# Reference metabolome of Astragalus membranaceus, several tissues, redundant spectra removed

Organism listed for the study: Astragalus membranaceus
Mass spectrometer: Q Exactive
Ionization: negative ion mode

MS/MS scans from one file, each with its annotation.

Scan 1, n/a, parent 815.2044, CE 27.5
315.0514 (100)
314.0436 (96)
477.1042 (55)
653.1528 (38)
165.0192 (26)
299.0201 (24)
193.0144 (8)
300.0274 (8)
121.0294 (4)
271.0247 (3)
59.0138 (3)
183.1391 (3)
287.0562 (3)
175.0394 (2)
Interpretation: Ion C38H39O20-, likely [M-H]- of C38H40O20; structure open. Likely class: Flavonoids.
Peak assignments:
653.1528: C32H29O15-
477.1042: C22H21O12-
315.0514: C16H11O7-
314.0436: C16H10O7-•
193.0144: C9H5O5-
165.0192: C8H5O4-

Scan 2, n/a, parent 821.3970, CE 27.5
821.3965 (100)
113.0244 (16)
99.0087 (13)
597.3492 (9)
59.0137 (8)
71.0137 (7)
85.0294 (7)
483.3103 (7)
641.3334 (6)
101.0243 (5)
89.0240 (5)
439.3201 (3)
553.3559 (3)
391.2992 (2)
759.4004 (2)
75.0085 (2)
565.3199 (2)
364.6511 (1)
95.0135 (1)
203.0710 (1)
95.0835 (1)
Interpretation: Ion C42H61O16-, likely [M-H]- of C42H62O16; structure open.
Peak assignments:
821.3965: C42H61O16- precursor
641.3334: C36H49O10-
597.3492: C28H53O13-
565.3199: C34H45O7-
553.3559: C34H49O6-
203.0710: C12H11O3-
113.0244: C5H5O3-
101.0243: C4H5O3-
99.0087: C4H3O3-
95.0135: C5H3O2-
89.0240: C3H5O3-
85.0294: C4H5O2-
75.0085: C2H3O3-
71.0137: C3H3O2-
59.0137: C2H3O2-

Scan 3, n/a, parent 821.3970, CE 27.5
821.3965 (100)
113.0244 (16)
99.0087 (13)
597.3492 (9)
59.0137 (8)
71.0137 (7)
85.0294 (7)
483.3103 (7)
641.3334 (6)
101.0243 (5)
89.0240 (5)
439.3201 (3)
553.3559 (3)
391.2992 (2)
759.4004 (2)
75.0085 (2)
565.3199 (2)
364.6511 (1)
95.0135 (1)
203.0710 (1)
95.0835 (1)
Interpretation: Ion C42H61O16-, likely [M-H]- of C42H62O16; structure open.
Peak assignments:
821.3965: C42H61O16- precursor
641.3334: C36H49O10-
597.3492: C28H53O13-
565.3199: C34H45O7-
553.3559: C34H49O6-
203.0710: C12H11O3-
113.0244: C5H5O3-
101.0243: C4H5O3-
99.0087: C4H3O3-
95.0135: C5H3O2-
89.0240: C3H5O3-
85.0294: C4H5O2-
75.0085: C2H3O3-
71.0137: C3H3O2-
59.0137: C2H3O2-
